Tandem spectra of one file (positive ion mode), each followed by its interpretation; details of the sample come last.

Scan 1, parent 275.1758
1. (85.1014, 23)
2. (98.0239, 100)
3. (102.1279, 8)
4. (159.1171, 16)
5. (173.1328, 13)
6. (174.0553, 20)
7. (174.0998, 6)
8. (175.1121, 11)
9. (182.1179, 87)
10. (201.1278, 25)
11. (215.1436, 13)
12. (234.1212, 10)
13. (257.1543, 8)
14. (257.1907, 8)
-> C16H23N2O2+; most likely C16H22N2O2 as [M+H]+. No structure assigned. Eluted at 9.7 min.
Annotated peaks: 85.1014 C6H13+ (C10H10N2O2 lost) | 98.0239 C4H4NO2+ (C12H19N lost) | 102.1279 C6H16N+ (C10H7NO2 lost) | 159.1171 C12H15+ (C4H8N2O2 lost) | 173.1328 C13H17+ (C3H6N2O2 lost) | 174.0553 C10H8NO2+ (C6H15N lost) | 175.1121 C12H15O+ (C4H8N2O lost) | 182.1179 C10H16NO2+ (C6H7N lost) | 201.1278 C14H17O+ (C2H6N2O lost) | 215.1436 C15H19O+ (CH4N2O lost)

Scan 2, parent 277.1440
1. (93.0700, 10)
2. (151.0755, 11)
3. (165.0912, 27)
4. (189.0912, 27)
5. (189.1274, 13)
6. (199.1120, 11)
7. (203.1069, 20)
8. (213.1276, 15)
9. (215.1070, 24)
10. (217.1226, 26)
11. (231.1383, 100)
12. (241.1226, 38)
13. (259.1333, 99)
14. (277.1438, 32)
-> C16H21O4+; most likely C16H20O4 as [M+H]+. No structure assigned. Eluted at 9.1 min.
Possible structures (probability): CC1=C(C)C(=O)C(CCC2(C)CCC(=O)O2)=C(C)C1=O as [M+H]+ 21% | CC(=CCC1=C(C)C(=O)C(C)=C(C)C1=O)CCC(=O)O as [M+H]+ 16% | Tocopheronic acid, CC1=C(C)C(=O)C(CCC(C)(O)CCC(=O)O)=C(C)C1=O as [M+H-H2O]+ 7% | other 56%
Annotated peaks: 93.0700 C7H9+ (C9H12O4 lost) | 151.0755 C9H11O2+ (C7H10O2 lost) | 165.0912 C10H13O2+ (C6H8O2 lost) | 189.0912 C12H13O2+ (C4H8O2 lost) | 189.1274 C13H17O+ (C3H4O3 lost) | 199.1120 C14H15O+ (C2H6O3 lost) | 203.1069 C13H15O2+ (C3H6O2 lost) | 213.1276 C15H17O+ (CH2O2 + H2O lost) | 215.1070 C14H15O2+ (C2H6O2 lost) | 217.1226 C14H17O2+ (C2H4O2 lost) | 231.1383 C15H19O2+ (CH2O2 lost) | 241.1226 C16H17O2+ (2 H2O lost) | 259.1333 C16H19O3+ (H2O lost) | 277.1438 C16H21O4+ (precursor)

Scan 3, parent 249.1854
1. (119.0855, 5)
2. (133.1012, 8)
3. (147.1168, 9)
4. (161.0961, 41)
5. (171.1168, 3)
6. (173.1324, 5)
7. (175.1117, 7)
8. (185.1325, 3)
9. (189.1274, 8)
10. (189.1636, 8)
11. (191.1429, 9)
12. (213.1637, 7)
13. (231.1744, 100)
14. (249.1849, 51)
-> C16H25O2+; most likely C16H24O2 as [M+H]+. No structure assigned. Eluted at 9.1 min.
Possible structures for C16H24O2 [M+H]+ (probability): CC1=C2CC3CC(CO)C(C)C2(CC1=O)C3(C)C 13% | CCCC1CCC2=C(CCC3(C)C2=CCC3O)O1 8% | CC1(C)CCCC2(C)C1=CC(=O)C1(C)OCCC21 4% | other 75%
Annotated peaks: 119.0855 C9H11+ (C7H14O2 lost) | 147.1168 C11H15+ (C5H10O2 lost) | 161.0961 C11H13O+ (C5H12O lost) | 173.1324 C13H17+ (C3H8O2 lost) | 175.1117 C12H15O+ (C4H10O lost) | 189.1274 C13H17O+ (C3H8O lost) | 189.1636 C14H21+ (C2H4O2 lost) | 191.1429 C13H19O+ (C3H6O lost) | 213.1637 C16H21+ (2 H2O lost) | 231.1744 C16H23O+ (H2O lost) | 249.1849 C16H25O2+ (precursor)

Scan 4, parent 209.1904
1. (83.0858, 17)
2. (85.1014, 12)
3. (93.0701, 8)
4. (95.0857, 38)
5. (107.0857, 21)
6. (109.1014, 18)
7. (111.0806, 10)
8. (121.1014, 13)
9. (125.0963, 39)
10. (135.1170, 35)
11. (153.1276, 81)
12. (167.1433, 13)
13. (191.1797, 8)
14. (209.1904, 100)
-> The ion is C14H25O+. Eluted at 9.5 min.
Annotated peaks: 83.0858 C6H11+ (C8H14O lost) | 85.1014 C6H13+ (C8H12O lost) | 93.0701 C7H9+ (C7H16O lost) | 95.0857 C7H11+ (C7H14O lost) | 107.0857 C8H11+ (C6H14O lost) | 109.1014 C8H13+ (C6H12O lost) | 111.0806 C7H11O+ (C7H14 lost) | 121.1014 C9H13+ (C5H12O lost) | 125.0963 C8H13O+ (C6H12 lost) | 135.1170 C10H15+ (C4H10O lost) | 153.1276 C10H17O+ (C4H8 lost) | 167.1433 C11H19O+ (C3H6 lost) | 191.1797 C14H23+ (H2O lost) | 209.1904 C14H25O+ (precursor)

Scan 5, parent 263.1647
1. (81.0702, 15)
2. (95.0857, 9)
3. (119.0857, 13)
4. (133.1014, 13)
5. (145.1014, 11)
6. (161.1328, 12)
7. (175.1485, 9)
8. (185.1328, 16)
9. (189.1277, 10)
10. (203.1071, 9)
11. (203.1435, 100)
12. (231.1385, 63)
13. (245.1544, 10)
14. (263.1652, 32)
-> The ion is C16H23O3+. Eluted at 9.6 min.
Annotated peaks: 81.0702 C6H9+ (C10H14O3 lost) | 95.0857 C7H11+ (C9H12O3 lost) | 119.0857 C9H11+ (C7H12O3 lost) | 145.1014 C11H13+ (C5H10O3 lost) | 161.1328 C12H17+ (C4H6O3 lost) | 175.1485 C13H19+ (C3H4O3 lost) | 185.1328 C14H17+ (C2H6O3 lost) | 189.1277 C13H17O+ (C3H6O2 lost) | 203.1071 C13H15O2+ (C3H8O lost) | 203.1435 C14H19O+ (C2H4O2 lost) | 231.1385 C15H19O2+ (CH4O lost) | 245.1544 C16H21O2+ (H2O lost) | 263.1652 C16H23O3+ (precursor)

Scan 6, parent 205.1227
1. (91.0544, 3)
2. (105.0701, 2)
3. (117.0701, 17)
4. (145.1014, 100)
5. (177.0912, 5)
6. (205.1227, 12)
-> The ion is C13H17O2+. Eluted at 9.7 min.
Annotated peaks: 117.0701 C9H9+ (C4H8O2 lost) | 145.1014 C11H13+ (C2H4O2 lost) | 177.0912 C11H13O2+ (C2H4 lost) | 205.1227 C13H17O2+ (precursor)

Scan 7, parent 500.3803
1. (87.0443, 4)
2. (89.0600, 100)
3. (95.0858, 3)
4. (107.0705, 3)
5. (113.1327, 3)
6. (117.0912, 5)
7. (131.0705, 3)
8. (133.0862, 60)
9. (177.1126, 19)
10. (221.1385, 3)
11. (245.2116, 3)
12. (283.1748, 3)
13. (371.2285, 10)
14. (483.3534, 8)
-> C24H54NO9+; most likely C24H50O9 as [M+NH4]+. No structure assigned. Eluted at 9.6 min.
Possible structures for C24H50O9 [M+NH4]+ (probability): CCCCCCCCOCCOCCOCCOCCOCCOCCOCCOCCO 47% | CCCCC(CC)COCCOCCOCCOCCOCCOCCOCCOCCO 5% | other 48%
Annotated peaks: 87.0443 C4H7O2+ | 89.0600 C4H9O2+ | 117.0912 C6H13O2+ | 177.1126 C8H17O4+ | 371.2285 C16H35O9+ (C8H19N lost) | 483.3534 C24H51O9+ (NH3 lost)

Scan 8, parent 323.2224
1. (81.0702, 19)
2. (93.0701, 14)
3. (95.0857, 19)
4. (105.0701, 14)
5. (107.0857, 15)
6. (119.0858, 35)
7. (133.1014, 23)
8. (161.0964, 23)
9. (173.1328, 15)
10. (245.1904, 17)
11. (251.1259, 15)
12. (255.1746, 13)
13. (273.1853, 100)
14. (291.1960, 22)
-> The ion is C19H31O4+. Eluted at 9.3 min.
Annotated peaks: 81.0702 C6H9+ | 93.0701 C7H9+ | 95.0857 C7H11+ | 105.0701 C8H9+ | 107.0857 C8H11+ | 119.0858 C9H11+ | 161.0964 C11H13O+ (C8H18O3 lost) | 173.1328 C13H17+ (C6H14O4 lost) | 245.1904 C17H25O+ (C2H6O3 lost) | 255.1746 C18H23O+ (CH8O3 lost) | 273.1853 C18H25O2+ (CH6O2 lost) | 291.1960 C18H27O3+ (CH4O lost)

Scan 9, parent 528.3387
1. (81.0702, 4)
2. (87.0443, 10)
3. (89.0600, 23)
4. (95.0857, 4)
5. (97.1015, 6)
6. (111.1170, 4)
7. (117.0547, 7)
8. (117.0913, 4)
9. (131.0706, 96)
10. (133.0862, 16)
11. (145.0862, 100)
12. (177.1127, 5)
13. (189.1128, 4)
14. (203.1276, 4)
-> C24H50NO11+; most likely C24H46O11 as [M+NH4]+. No structure assigned. Eluted at 9.4 min.
Possible structures for C24H46O11 [M+NH4]+ (probability): C=CCOCCOCCOCCOCCOCCOCCOCCOCCOCCC(=O)OCC 13% | CCOC(=O)CCOCCOCCOCCOCCOCCOCCOCCOC1CCCCO1 12% | other 75%
Annotated peaks: 81.0702 C6H9+ | 87.0443 C4H7O2+ | 89.0600 C4H9O2+ | 97.1015 C7H13+ | 111.1170 C8H15+ | 117.0547 C5H9O3+ | 117.0913 C6H13O2+ | 131.0706 C6H11O3+ | 145.0862 C7H13O3+ | 177.1127 C8H17O4+

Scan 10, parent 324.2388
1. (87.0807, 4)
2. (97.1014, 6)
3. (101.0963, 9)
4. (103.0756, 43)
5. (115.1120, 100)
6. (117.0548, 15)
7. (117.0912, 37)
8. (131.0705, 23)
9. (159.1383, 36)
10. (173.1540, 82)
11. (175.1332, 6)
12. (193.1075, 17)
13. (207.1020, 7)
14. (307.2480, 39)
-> C15H34NO6+; most likely C15H30O6 as [M+NH4]+. No structure assigned. Eluted at 9.0 min.
Annotated peaks: 87.0807 C5H11O+ | 97.1014 C7H13+ | 101.0963 C6H13O+ | 103.0756 C5H11O2+ | 115.1120 C7H15O+ | 117.0548 C5H9O3+ | 117.0912 C6H13O2+ | 131.0705 C6H11O3+ (C9H23NO3 lost) | 159.1383 C9H19O2+ (C6H15NO4 lost) | 173.1540 C10H21O2+ (C5H13NO4 lost) | 175.1332 C9H19O3+ (C6H15NO3 lost) | 193.1075 C8H17O5+ (C7H17NO lost)

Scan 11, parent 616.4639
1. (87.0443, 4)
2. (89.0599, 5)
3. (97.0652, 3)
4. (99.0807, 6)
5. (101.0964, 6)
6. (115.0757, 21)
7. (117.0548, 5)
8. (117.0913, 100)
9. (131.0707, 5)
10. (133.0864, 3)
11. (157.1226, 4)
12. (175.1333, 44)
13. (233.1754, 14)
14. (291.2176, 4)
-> [M+NH4]+ of C30H62O11: PPG (10), CC(O)COC(C)COC(C)COC(C)COC(C)COC(C)COC(C)COC(C)COC(C)COC(C)CO, or an isomer much like it. Eluted at 8.9 min.
Possible structures for C30H62O11 [M+NH4]+ (probability): PPG (10), CC(O)COC(C)COC(C)COC(C)COC(C)COC(C)COC(C)COC(C)COC(C)COC(C)CO 48% | CC(O)COC(C)COC(C)COC(C)COC(C)COCC(C)OCC(C)OCC(C)OCC(C)OCC(C)O 10% | other 42%
Annotated peaks: 87.0443 C4H7O2+ | 89.0599 C4H9O2+ | 99.0807 C6H11O+ | 101.0964 C6H13O+ | 115.0757 C6H11O2+ | 117.0548 C5H9O3+ | 117.0913 C6H13O2+ | 131.0707 C6H11O3+ | 175.1333 C9H19O3+ | 233.1754 C12H25O4+

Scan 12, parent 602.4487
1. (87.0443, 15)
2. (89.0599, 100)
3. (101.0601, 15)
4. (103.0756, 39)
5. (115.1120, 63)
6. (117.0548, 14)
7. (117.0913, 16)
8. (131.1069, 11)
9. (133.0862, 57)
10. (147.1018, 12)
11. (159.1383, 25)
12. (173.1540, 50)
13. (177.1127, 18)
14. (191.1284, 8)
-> C29H64NO11+; most likely C29H60O11 as [M+NH4]+. No structure assigned. Eluted at 9.4 min.
Annotated peaks: 87.0443 C4H7O2+ | 89.0599 C4H9O2+ | 101.0601 C5H9O2+ | 103.0756 C5H11O2+ | 115.1120 C7H15O+ | 117.0548 C5H9O3+ | 117.0913 C6H13O2+ | 131.1069 C7H15O2+ | 147.1018 C7H15O3+ | 159.1383 C9H19O2+ | 173.1540 C10H21O2+ | 177.1127 C8H17O4+ | 191.1284 C9H19O4+

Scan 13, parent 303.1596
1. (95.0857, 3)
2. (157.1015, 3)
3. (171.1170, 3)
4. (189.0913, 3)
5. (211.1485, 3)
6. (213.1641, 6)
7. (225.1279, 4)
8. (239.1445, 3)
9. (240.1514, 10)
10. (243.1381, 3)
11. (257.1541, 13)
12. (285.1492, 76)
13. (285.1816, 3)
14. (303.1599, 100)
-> The ion is C18H23O4+. Eluted at 9.1 min.
Annotated peaks: 211.1485 C16H19+ (C2H4O4 lost) | 213.1641 C16H21+ (C2H2O4 lost) | 225.1279 C16H17O+ (C2H6O3 lost) | 240.1514 C17H20O+• | 257.1541 C17H21O2+ (CH2O2 lost) | 285.1492 C18H21O3+ (H2O lost) | 303.1599 C18H23O4+ (precursor)

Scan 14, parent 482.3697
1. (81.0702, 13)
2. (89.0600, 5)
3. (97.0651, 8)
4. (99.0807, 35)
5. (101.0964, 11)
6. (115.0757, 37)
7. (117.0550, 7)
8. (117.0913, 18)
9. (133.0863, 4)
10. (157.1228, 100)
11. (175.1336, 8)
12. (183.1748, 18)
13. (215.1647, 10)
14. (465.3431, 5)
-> C24H52NO8+; most likely C24H48O8 as [M+NH4]+. No structure assigned. Eluted at 9.6 min.
Annotated peaks: 81.0702 C6H9+ | 89.0600 C4H9O2+ | 97.0651 C6H9O+ | 99.0807 C6H11O+ | 101.0964 C6H13O+ | 115.0757 C6H11O2+ | 117.0550 C5H9O3+ | 117.0913 C6H13O2+ | 157.1228 C9H17O2+ | 175.1336 C9H19O3+ | 183.1748 C12H23O+ | 215.1647 C12H23O3+ | 465.3431 C24H49O8+ (NH3 lost)

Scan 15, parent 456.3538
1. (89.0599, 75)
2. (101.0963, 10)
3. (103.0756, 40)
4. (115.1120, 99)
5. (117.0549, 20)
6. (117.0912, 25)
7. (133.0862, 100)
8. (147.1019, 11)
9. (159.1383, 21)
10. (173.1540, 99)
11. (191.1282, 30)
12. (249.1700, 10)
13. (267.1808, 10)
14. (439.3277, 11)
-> C22H50NO8+; most likely C22H46O8 as [M+NH4]+. No structure assigned. Eluted at 8.9 min.
Possible structures for C22H46O8 [M+NH4]+ (probability): CCCCOCC(C)OCC(C)OCC(C)OCC(C)OCCOCCOCCO (in silico) 11% | other 89%
Annotated peaks: 89.0599 C4H9O2+ | 101.0963 C6H13O+ | 103.0756 C5H11O2+ | 115.1120 C7H15O+ | 117.0549 C5H9O3+ | 117.0912 C6H13O2+ | 147.1019 C7H15O3+ | 159.1383 C9H19O2+ | 173.1540 C10H21O2+ | 191.1282 C9H19O4+ | 249.1700 C12H25O5+ | 267.1808 C12H27O6+ (C10H23NO2 lost) | 439.3277 C22H47O8+ (NH3 lost)

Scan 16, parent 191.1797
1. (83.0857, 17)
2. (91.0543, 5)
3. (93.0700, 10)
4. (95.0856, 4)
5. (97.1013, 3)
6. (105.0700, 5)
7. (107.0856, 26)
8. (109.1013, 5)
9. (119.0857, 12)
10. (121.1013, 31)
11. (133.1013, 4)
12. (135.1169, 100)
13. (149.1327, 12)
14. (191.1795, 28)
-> The ion is C14H23+. Eluted at 9.4 min.
Annotated peaks: 83.0857 C6H11+ (C8H12 lost) | 91.0543 C7H7+ (C7H16 lost) | 93.0700 C7H9+ (C7H14 lost) | 95.0856 C7H11+ (C7H12 lost) | 105.0700 C8H9+ (C6H14 lost) | 107.0856 C8H11+ (C6H12 lost) | 109.1013 C8H13+ (C6H10 lost) | 119.0857 C9H11+ (C5H12 lost) | 121.1013 C9H13+ (C5H10 lost) | 135.1169 C10H15+ (C4H8 lost) | 149.1327 C11H17+ (C3H6 lost) | 191.1795 C14H23+ (precursor)

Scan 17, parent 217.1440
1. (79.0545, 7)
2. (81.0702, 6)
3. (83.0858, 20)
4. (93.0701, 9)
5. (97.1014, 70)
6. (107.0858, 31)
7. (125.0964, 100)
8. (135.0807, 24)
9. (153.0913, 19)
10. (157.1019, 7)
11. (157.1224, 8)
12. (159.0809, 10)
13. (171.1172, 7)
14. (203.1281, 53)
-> C11H21O4+; most likely C11H20O4 as [M+H]+. No structure assigned. Eluted at 9.2 min.
Possible structures for C11H20O4 [M+H]+ (probability): Dimethyl azelate, COC(=O)CCCCCCCC(=O)OC 57% | 10-Methoxy-10-oxodecanoic acid, COC(=O)CCCCCCCCC(=O)O 4% | other 39%
Annotated peaks: 79.0545 C6H7+ (C5H14O4 lost) | 81.0702 C6H9+ (C5H12O4 lost) | 83.0858 C6H11+ (C5H10O4 lost) | 93.0701 C7H9+ (C4H12O4 lost) | 97.1014 C7H13+ (C4H8O4 lost) | 107.0858 C8H11+ (C3H10O4 lost) | 125.0964 C8H13O+ (C3H8O3 lost) | 135.0807 C9H11O+ (C2H10O3 lost) | 153.0913 C9H13O2+ (C2H8O2 lost) | 157.1224 C9H17O2+ (C2H4O2 lost) | 203.1281 C10H19O4+ (CH2 lost)

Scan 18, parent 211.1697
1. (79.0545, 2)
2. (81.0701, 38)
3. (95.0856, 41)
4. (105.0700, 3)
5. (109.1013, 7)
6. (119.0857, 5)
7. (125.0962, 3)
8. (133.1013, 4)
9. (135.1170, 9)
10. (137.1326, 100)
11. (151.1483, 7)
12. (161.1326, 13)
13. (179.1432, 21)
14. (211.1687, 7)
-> The ion is C13H23O2+. Eluted at 9.3 min.
Annotated peaks: 81.0701 C6H9+ (C7H14O2 lost) | 95.0856 C7H11+ (C6H12O2 lost) | 109.1013 C8H13+ (C5H10O2 lost) | 135.1170 C10H15+ (C3H8O2 lost) | 137.1326 C10H17+ (C3H6O2 lost) | 151.1483 C11H19+ (C2H4O2 lost) | 161.1326 C12H17+ (CH6O2 lost) | 179.1432 C12H19O+ (CH4O lost) | 211.1687 C13H23O2+ (precursor)

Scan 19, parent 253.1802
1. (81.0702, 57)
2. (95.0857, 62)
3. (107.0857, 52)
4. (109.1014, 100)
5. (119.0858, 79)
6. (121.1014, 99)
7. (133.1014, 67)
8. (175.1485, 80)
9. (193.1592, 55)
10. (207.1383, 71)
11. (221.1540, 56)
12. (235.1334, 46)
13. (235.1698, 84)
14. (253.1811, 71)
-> C15H25O3+; most likely C15H24O3 as [M+H]+. No structure assigned. Eluted at 9.1 min.
Possible structures for C15H24O3 [M+H]+ (probability): tricinonoic acid, C=C(C=CC(CCC(C)=O)C(C)C)CCC(=O)O 15% | 7-methylidene-10-oxo-4-propan-2-ylundec-5-enoic acid, C=C(C=CC(CCC(=O)O)C(C)C)CCC(C)=O 8% | other 77%
Annotated peaks: 81.0702 C6H9+ (C9H16O3 lost) | 95.0857 C7H11+ (C8H14O3 lost) | 107.0857 C8H11+ (C7H14O3 lost) | 109.1014 C8H13+ (C7H12O3 lost) | 119.0858 C9H11+ (C6H14O3 lost) | 121.1014 C9H13+ (C6H12O3 lost) | 175.1485 C13H19+ (C2H6O3 lost) | 193.1592 C13H21O+ (C2H4O2 lost) | 207.1383 C13H19O2+ (C2H6O lost) | 221.1540 C14H21O2+ (CH4O lost) | 235.1698 C15H23O2+ (H2O lost) | 253.1811 C15H25O3+ (precursor)

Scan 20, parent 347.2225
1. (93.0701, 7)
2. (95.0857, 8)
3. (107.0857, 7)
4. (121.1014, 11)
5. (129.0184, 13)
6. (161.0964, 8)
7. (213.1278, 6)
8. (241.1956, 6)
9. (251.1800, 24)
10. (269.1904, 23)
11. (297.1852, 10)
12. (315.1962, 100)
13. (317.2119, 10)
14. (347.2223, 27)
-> C21H31O4+; most likely C21H30O4 as [M+H]+. No structure assigned. Eluted at 9.6 min.
Annotated peaks: 93.0701 C7H9+ | 95.0857 C7H11+ | 107.0857 C8H11+ | 121.1014 C9H13+ | 129.0184 C5H5O4+ | 161.0964 C11H13O+ (C10H18O3 lost) | 213.1278 C15H17O+ (C6H14O3 lost) | 241.1956 C18H25+ (C3H6O4 lost) | 251.1800 C19H23+ (C2H8O4 lost) | 269.1904 C19H25O+ (C2H6O3 lost) | 297.1852 C20H25O2+ (CH6O2 lost) | 315.1962 C20H27O3+ (CH4O lost) | 317.2119 C20H29O3+ (CH2O lost) | 347.2223 C21H31O4+ (precursor)

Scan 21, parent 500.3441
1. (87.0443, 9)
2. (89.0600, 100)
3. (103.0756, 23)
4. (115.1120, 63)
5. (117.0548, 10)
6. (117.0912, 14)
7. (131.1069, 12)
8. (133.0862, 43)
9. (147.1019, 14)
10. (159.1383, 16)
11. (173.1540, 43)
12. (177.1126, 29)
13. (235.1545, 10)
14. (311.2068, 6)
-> C23H50NO10+; most likely C23H46O10 as [M+NH4]+. No structure assigned. Eluted at 8.9 min.
Annotated peaks: 87.0443 C4H7O2+ | 89.0600 C4H9O2+ | 103.0756 C5H11O2+ | 115.1120 C7H15O+ | 117.0548 C5H9O3+ | 117.0912 C6H13O2+ | 131.1069 C7H15O2+ | 147.1019 C7H15O3+ | 159.1383 C9H19O2+ | 173.1540 C10H21O2+ | 177.1126 C8H17O4+ | 235.1545 C11H23O5+ | 311.2068 C14H31O7+ (C9H19NO3 lost)

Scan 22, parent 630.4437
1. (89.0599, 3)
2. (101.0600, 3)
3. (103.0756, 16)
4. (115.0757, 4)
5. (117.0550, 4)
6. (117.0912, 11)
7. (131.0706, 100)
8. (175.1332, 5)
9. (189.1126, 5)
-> C30H64NO12+; most likely C30H60O12 as [M+NH4]+. No structure assigned. Eluted at 9.1 min.
Possible structures for C30H60O12 [M+NH4]+ (probability): CC(O)COC(C)COC(C)COC(C)COC(C)COC(C)COC(C)COC(C)COC(C)COC(C)C(=O)O (in silico) 9% | CC(O)COC(C)COC(C)COC(C)COC(C)COC(C)COC(C)COC(C)COC(C)COCCC(=O)O 6% | other 85%
Annotated peaks: 103.0756 C5H11O2+ | 117.0550 C5H9O3+ | 117.0912 C6H13O2+ | 131.0706 C6H11O3+ | 175.1332 C9H19O3+ | 189.1126 C9H17O4+

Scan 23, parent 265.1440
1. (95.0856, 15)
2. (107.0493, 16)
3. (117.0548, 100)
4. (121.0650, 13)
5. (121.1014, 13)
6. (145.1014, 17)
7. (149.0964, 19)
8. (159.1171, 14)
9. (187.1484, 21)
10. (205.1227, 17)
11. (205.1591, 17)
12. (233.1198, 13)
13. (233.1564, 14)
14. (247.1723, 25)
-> The ion is C15H21O4+. Eluted at 9.5 min.
Annotated peaks: 95.0856 C7H11+ (C8H10O4 lost) | 107.0493 C7H7O+ (C8H14O3 lost) | 117.0548 C5H9O3+ (C10H12O lost) | 121.0650 C8H9O+ (C7H12O3 lost) | 121.1014 C9H13+ (C6H8O4 lost) | 145.1014 C11H13+ (C4H8O4 lost) | 149.0964 C10H13O+ (C5H8O3 lost) | 159.1171 C12H15+ (C3H6O4 lost) | 187.1484 C14H19+ (CH2O4 lost) | 205.1227 C13H17O2+ (C2H4O2 lost)

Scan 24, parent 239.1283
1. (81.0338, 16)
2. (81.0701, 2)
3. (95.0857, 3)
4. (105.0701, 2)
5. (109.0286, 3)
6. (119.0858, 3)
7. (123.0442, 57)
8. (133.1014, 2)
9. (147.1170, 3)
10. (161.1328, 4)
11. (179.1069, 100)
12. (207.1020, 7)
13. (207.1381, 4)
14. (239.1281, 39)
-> C13H19O4+; most likely C13H18O4 as [M+H]+. No structure assigned. Eluted at 9.4 min.
Annotated peaks: 81.0338 C5H5O+ (C8H14O3 lost) | 123.0442 C7H7O2+ (C6H12O2 lost) | 161.1328 C12H17+ (CH2O4 lost) | 179.1069 C11H15O2+ (C2H4O2 lost) | 207.1020 C12H15O3+ (CH4O lost) | 239.1281 C13H19O4+ (precursor)

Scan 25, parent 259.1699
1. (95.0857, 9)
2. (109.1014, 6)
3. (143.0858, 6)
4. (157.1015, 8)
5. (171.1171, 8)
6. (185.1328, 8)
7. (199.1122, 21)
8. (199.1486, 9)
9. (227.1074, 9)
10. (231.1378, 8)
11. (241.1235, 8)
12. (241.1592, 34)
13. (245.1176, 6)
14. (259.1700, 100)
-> The ion is C17H23O2+. Eluted at 9.7 min.
Annotated peaks: 95.0857 C7H11+ (C10H12O2 lost) | 109.1014 C8H13+ (C9H10O2 lost) | 143.0858 C11H11+ (C6H12O2 lost) | 157.1015 C12H13+ (C5H10O2 lost) | 171.1171 C13H15+ (C4H8O2 lost) | 185.1328 C14H17+ (C3H6O2 lost) | 199.1122 C14H15O+ (C3H8O lost) | 199.1486 C15H19+ (C2H4O2 lost) | 231.1378 C15H19O2+ (C2H4 lost) | 241.1592 C17H21O+ (H2O lost) | 259.1700 C17H23O2+ (precursor)

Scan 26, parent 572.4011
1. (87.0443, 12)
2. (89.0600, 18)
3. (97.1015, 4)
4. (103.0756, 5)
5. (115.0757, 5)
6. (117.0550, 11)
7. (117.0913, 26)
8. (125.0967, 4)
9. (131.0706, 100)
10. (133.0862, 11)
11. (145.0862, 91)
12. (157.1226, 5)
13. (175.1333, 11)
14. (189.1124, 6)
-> C27H58NO11+; most likely C27H54O11 as [M+NH4]+. No structure assigned. Eluted at 9.1 min.
Annotated peaks: 87.0443 C4H7O2+ | 89.0600 C4H9O2+ | 97.1015 C7H13+ | 103.0756 C5H11O2+ | 115.0757 C6H11O2+ | 117.0550 C5H9O3+ | 117.0913 C6H13O2+ | 131.0706 C6H11O3+ | 145.0862 C7H13O3+ | 157.1226 C9H17O2+ | 175.1333 C9H19O3+ | 189.1124 C9H17O4+

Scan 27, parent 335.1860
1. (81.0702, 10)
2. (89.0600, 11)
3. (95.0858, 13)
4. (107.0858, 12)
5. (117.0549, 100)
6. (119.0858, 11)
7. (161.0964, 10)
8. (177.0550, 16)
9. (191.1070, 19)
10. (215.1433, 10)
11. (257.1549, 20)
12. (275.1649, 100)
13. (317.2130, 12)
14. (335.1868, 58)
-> The ion is C19H27O5+. Eluted at 9.3 min.
Annotated peaks: 81.0702 C6H9+ | 95.0858 C7H11+ | 107.0858 C8H11+ | 117.0549 C5H9O3+ | 119.0858 C9H11+ | 161.0964 C11H13O+ (C8H14O4 lost) | 177.0550 C10H9O3+ (C9H18O2 lost) | 191.1070 C12H15O2+ (C7H12O3 lost) | 215.1433 C15H19O+ (C4H8O4 lost) | 257.1549 C17H21O2+ (C2H6O3 lost) | 275.1649 C17H23O3+ (C2H4O2 lost) | 335.1868 C19H27O5+ (precursor)

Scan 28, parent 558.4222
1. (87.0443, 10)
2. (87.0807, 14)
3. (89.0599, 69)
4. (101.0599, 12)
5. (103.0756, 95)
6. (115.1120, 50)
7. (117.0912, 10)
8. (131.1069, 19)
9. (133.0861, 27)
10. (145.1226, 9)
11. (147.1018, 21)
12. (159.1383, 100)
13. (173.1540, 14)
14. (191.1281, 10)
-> C27H60NO10+; most likely C27H56O10 as [M+NH4]+. No structure assigned. Eluted at 9.4 min.
Possible structures for C27H56O10 [M+NH4]+ (probability): CCCCCOCCOCCOCCOCCOCCOCCOCCOCCOCCOCCCC 11% | other 89%
Annotated peaks: 87.0443 C4H7O2+ | 87.0807 C5H11O+ | 89.0599 C4H9O2+ | 101.0599 C5H9O2+ | 103.0756 C5H11O2+ | 115.1120 C7H15O+ | 117.0912 C6H13O2+ | 131.1069 C7H15O2+ | 145.1226 C8H17O2+ | 147.1018 C7H15O3+ | 159.1383 C9H19O2+ | 173.1540 C10H21O2+ | 191.1281 C9H19O4+

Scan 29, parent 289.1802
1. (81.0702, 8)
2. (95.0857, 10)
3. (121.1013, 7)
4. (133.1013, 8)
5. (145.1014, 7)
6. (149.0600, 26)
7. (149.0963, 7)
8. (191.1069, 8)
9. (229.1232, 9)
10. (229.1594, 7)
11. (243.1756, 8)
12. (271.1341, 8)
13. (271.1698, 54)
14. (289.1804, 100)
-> The ion is C18H25O3+. Eluted at 9.0 min.
Annotated peaks: 81.0702 C6H9+ | 95.0857 C7H11+ (C11H14O3 lost) | 121.1013 C9H13+ (C9H12O3 lost) | 145.1014 C11H13+ (C7H12O3 lost) | 149.0600 C9H9O2+ (C9H16O lost) | 149.0963 C10H13O+ (C8H12O2 lost) | 191.1069 C12H15O2+ (C6H10O lost) | 229.1232 C15H17O2+ (C3H8O lost) | 229.1594 C16H21O+ (C2H4O2 lost) | 243.1756 C17H23O+ (CH2O2 lost) | 271.1698 C18H23O2+ (H2O lost) | 289.1804 C18H25O3+ (precursor)

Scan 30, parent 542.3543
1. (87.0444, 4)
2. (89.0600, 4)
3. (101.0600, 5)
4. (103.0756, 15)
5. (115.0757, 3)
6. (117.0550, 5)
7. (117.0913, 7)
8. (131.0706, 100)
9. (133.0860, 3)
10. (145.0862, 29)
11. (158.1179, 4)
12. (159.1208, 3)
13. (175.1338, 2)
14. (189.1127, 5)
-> C25H52NO11+; most likely C25H48O11 as [M+NH4]+. No structure assigned. Eluted at 9.2 min.
Annotated peaks: 87.0444 C4H7O2+ | 89.0600 C4H9O2+ | 101.0600 C5H9O2+ | 103.0756 C5H11O2+ | 117.0550 C5H9O3+ | 117.0913 C6H13O2+ | 131.0706 C6H11O3+ | 145.0862 C7H13O3+ | 158.1179 C8H16NO2+ | 189.1127 C9H17O4+

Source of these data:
Source given for the study: environmental samples
MS platform: Q Exactive
Study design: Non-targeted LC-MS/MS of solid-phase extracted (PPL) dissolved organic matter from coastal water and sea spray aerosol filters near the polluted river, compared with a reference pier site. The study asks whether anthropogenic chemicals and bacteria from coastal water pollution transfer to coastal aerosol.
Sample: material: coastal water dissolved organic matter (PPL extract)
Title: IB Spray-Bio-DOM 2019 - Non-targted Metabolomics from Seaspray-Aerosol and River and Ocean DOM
